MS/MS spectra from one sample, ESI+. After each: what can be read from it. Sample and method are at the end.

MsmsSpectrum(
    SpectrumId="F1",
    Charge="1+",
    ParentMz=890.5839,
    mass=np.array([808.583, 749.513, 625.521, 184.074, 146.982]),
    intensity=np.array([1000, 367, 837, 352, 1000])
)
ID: No annotation. Retention 13.3 min. Energy setting: 30.

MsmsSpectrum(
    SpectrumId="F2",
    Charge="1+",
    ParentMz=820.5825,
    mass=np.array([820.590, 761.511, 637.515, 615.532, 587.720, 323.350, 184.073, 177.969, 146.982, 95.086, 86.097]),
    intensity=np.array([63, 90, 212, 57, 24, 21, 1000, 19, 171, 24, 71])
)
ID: The ion is C45H84NNaO8P+. Class: Glycerophospholipids. This ion alone may not settle the call. (p = 0.97). Retention 13.4 min. Energy setting: 30.
Peak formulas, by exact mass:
  m/z 820.590 C45H84NNaO8P+ (precursor)
  m/z 146.982 C2H5NaO4P+
  m/z 86.097 C5H12N+

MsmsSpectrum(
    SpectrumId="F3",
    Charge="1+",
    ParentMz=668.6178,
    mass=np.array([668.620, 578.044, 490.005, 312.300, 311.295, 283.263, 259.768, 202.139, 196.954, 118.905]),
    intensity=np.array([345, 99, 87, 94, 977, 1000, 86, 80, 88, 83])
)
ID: Best ion formula, uncertain: C41H82NO5+. Retention 12.4 min. Energy setting: 30.
Peak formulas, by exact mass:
  m/z 668.620 C41H82NO5+ (precursor)
  m/z 311.295 C20H39O2+
  m/z 283.263 C18H35O2+

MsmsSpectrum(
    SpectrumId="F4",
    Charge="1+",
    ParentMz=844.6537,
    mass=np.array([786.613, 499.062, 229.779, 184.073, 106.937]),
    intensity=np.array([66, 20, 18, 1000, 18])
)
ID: No annotation. Retention 13.4 min. Energy setting: 30.

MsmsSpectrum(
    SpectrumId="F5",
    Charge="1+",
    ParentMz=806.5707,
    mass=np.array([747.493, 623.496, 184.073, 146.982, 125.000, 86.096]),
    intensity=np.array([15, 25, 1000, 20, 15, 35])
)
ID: C46H81NO8P+; most likely C46H80NO8P as [M+H]+. No structure assigned. Class: Glycerophospholipids. (p = 0.93). Retention 12.6 min. Energy setting: 30.
Peak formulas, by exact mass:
  m/z 184.073 C5H15NO4P+

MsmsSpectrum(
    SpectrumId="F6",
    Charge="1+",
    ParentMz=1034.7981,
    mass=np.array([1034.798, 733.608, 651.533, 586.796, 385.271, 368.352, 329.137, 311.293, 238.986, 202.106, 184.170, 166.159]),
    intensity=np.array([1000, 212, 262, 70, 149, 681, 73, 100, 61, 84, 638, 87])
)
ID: No confident match or formula. Retention 13.5 min. Energy setting: 30.

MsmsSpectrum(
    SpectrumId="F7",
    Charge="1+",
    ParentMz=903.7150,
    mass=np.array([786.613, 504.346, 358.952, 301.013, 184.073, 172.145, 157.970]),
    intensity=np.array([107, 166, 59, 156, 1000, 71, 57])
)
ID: Not annotated. Retention 13.4 min. Energy setting: 30.

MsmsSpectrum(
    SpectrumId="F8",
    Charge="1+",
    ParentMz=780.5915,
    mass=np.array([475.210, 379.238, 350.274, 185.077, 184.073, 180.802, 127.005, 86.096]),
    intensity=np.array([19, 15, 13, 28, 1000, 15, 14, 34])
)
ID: The ion is C45H83NO7P+. Class: Glycerophospholipids. (p = 0.99). Retention 12.1 min. Energy setting: 30.
Peak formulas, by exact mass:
  m/z 184.073 C5H15NO4P+

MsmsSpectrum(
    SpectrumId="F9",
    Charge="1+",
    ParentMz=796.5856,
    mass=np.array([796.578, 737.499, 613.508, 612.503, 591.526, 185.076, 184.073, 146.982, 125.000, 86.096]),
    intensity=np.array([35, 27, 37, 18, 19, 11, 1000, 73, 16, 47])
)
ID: C45H83NO8P+; most likely C45H82NO8P as [M+H]+. No structure assigned. Class: Glycerophospholipids. (p = 0.97). Retention 12.3 min. Energy setting: 30.
Peak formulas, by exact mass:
  m/z 796.578 C45H83NO8P+ (precursor)
  m/z 184.073 C5H15NO4P+
  m/z 86.096 C5H12N+

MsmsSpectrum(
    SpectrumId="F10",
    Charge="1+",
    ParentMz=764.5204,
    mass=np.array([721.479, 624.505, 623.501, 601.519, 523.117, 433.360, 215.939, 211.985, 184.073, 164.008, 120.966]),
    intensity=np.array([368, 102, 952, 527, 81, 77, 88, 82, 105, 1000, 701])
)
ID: The ion is C41H76NNaO8P+. Class: Glycerophospholipids. (p = 0.98). Retention 12.1 min. Energy setting: 30.
Peak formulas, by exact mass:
  m/z 601.519 C39H69O4+
  m/z 164.008 C2H8NNaO4P+

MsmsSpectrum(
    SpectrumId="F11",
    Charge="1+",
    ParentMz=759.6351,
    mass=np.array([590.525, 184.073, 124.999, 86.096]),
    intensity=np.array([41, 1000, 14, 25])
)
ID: C43H88N2O6P+; most likely C43H87N2O6P as [M+H]+. No structure assigned. Class: Sphingolipids. (p = 0.99). Retention 12.7 min. Energy setting: 30.
Peak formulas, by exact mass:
  m/z 590.525 C34H73NO4P+
  m/z 184.073 C5H15NO4P+

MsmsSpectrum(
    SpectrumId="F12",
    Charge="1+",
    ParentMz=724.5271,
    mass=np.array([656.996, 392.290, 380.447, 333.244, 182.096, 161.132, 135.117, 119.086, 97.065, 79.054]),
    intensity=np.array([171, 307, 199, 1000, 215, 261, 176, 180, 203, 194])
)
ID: The ion is C41H75NO7P+. Class: Glycerophospholipids. (p = 0.96). Retention 12.9 min. Energy setting: 30.
Peak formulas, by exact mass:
  m/z 333.244 C24H31N+•
  m/z 182.096 C13H12N+
  m/z 161.132 C12H17+
  m/z 135.117 C10H15+
  m/z 119.086 C9H11+
  m/z 97.065 C6H9O+
  m/z 79.054 C6H7+

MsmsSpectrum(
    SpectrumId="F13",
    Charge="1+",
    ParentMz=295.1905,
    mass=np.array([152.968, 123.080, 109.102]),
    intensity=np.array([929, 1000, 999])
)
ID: The ion is C17H27O4+. (p = 0.91). Retention 13.3 min. Energy setting: 30.
Peak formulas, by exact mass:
  m/z 123.080 C8H11O+
  m/z 109.102 C8H13+

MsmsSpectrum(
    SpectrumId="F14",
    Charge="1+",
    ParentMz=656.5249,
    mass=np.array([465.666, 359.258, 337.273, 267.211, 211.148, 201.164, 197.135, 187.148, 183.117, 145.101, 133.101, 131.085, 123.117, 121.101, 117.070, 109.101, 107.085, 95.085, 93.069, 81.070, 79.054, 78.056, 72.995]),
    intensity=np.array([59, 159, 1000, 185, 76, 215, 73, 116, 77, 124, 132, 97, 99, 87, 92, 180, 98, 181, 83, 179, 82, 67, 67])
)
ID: The ion is C41H70NO5+. Class: Glycerolipids. (p = 1.00). Retention 12.5 min. Energy setting: 30.
Peak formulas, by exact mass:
  m/z 359.258 C23H35O3+
  m/z 337.273 C21H37O3+
  m/z 211.148 C16H19+
  m/z 201.164 C15H21+
  m/z 187.148 C14H19+
  m/z 183.117 C14H15+
  m/z 145.101 C11H13+
  m/z 133.101 C10H13+
  m/z 131.085 C10H11+
  m/z 123.117 C9H15+
  m/z 121.101 C9H13+
  m/z 117.070 C9H9+
  m/z 109.101 C8H13+
  m/z 107.085 C8H11+
  m/z 95.085 C7H11+
  m/z 93.069 C7H9+
  m/z 81.070 C6H9+
  m/z 79.054 C6H7+

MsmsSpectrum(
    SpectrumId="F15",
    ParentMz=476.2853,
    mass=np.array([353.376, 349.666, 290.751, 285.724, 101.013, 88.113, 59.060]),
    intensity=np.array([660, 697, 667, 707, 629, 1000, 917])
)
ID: No annotation. Retention 13.0 min. Energy setting: 30.

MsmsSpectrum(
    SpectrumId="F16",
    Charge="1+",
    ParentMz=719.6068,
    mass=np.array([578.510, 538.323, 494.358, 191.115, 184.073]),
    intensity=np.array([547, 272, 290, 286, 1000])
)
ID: SM 35:0;O2, C40H83N2O6P, [M+H]+; sphingomyelin by its class-specific fragments. Retention 12.4 min. Energy setting: 30.
Peak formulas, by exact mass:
  m/z 184.073 C5H15NO4P+

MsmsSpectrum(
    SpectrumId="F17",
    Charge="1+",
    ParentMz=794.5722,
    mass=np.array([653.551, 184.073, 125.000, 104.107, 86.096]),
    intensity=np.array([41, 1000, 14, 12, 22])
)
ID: C45H81NO8P+; most likely C45H80NO8P as [M+H]+. No structure assigned. Class: Glycerophospholipids. (p = 0.99). Retention 13.6 min. Energy setting: 30.
Peak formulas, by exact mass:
  m/z 653.551 C43H73O4+
  m/z 184.073 C5H15NO4P+

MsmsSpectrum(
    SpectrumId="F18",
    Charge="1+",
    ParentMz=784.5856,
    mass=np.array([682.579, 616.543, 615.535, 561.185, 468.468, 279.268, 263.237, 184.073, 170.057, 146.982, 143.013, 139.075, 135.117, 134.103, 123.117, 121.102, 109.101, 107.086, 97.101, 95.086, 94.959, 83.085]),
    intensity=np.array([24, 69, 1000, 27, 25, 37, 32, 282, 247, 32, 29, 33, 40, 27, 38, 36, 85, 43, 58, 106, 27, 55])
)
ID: C44H83NO8P+; most likely C44H82NO8P as [M+H]+. No structure assigned. Class: Glycerophospholipids. (p = 0.98). Retention 13.5 min. Energy setting: 30.
Peak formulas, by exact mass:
  m/z 615.535 C40H71O4+
  m/z 184.073 C5H15NO4P+
  m/z 170.057 C4H13NO4P+
  m/z 109.101 C8H13+
  m/z 107.086 C8H11+
  m/z 97.101 C7H13+
  m/z 95.086 C7H11+
  m/z 83.085 C6H11+
Chance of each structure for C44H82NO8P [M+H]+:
  0.10 CCCCCC=CCC=CCCCCCCCC(=O)OCC(COP(=O)(O)OCCN(C)C)OC(=O)CCCCCCCCC=CCCCCCCCC (in silico)
  0.90 not listed

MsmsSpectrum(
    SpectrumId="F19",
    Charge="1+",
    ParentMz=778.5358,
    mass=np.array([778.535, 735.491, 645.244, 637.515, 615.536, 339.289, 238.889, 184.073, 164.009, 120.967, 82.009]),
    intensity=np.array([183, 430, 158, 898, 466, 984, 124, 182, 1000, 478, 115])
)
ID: The ion is C42H78NNaO8P+. Class: Glycerophospholipids. (p = 0.94). Retention 13.6 min. Energy setting: 30.
Peak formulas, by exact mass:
  m/z 778.535 C42H78NNaO8P+ (precursor)
  m/z 735.491 C40H73NaO8P+ (loss of C2H5N)
  m/z 637.515 C40H70NaO4+
  m/z 339.289 C21H39O3+
  m/z 164.009 C2H8NNaO4P+

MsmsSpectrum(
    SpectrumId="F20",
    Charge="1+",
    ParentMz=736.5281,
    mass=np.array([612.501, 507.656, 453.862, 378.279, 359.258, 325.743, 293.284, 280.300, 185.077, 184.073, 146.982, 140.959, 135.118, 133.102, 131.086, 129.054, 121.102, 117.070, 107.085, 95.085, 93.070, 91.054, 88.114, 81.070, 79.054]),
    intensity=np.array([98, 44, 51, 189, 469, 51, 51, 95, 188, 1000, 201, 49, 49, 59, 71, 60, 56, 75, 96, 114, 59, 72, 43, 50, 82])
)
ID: The ion is C42H75NO7P+. Class: Glycerophospholipids. (p = 0.98). Retention 12.5 min. Energy setting: 30.
Peak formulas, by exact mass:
  m/z 378.279 C26H36NO+
  m/z 359.258 C23H35O3+
  m/z 293.284 C20H37O+
  m/z 280.300 C19H38N+
  m/z 184.073 C5H15NO4P+
  m/z 140.959 CH2O6P+
  m/z 133.102 C10H13+
  m/z 131.086 C10H11+
  m/z 129.054 C6H9O3+
  m/z 121.102 C9H13+
  m/z 117.070 C9H9+
  m/z 107.085 C8H11+
  m/z 95.085 C7H11+
  m/z 93.070 C7H9+
  m/z 91.054 C7H7+
  m/z 81.070 C6H9+
  m/z 79.054 C6H7+

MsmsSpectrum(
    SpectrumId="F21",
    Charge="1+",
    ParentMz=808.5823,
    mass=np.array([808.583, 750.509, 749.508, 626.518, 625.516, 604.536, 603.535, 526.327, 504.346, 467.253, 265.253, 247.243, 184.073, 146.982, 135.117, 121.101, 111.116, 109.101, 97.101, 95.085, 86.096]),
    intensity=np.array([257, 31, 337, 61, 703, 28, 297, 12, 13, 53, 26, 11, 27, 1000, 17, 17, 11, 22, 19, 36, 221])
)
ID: The ion is C44H84NNaO8P+. Class: Glycerophospholipids. (p = 0.95). Retention 13.3 min. Energy setting: 30.
Peak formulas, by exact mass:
  m/z 808.583 C44H84NNaO8P+ (precursor)
  m/z 749.508 C41H75NaO8P+ (loss of C3H9N)
  m/z 603.535 C39H71O4+
  m/z 467.253 C23H41NaO6P+
  m/z 146.982 C2H5NaO4P+
  m/z 86.096 C5H12N+

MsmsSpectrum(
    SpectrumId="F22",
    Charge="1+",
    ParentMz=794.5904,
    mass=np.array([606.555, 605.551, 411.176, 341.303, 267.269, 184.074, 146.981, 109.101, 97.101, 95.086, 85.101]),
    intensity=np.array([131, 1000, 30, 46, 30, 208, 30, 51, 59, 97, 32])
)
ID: The ion is C42H85NO10P+. Class: Glycerophospholipids. (p = 0.99). Retention 13.2 min. Energy setting: 30.
Peak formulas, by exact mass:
  m/z 605.551 C39H73O4+
  m/z 341.303 C21H41O3+
  m/z 184.074 C5H15NO4P+
  m/z 109.101 C8H13+
  m/z 97.101 C7H13+
  m/z 95.086 C7H11+

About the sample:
Species: Caenorhabditis elegans
MS platform: Thermo Orbitrap ID-X Tribrid
Material: whole worms (day 1 adults)
Genotype: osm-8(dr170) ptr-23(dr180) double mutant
Method: positive mode lipidomics, C18
Time: day 1 adult
Medium: NGM plates with OP50, 51 mM NaCl
Sample metadata: sample source: C.Elegans tissue
Project: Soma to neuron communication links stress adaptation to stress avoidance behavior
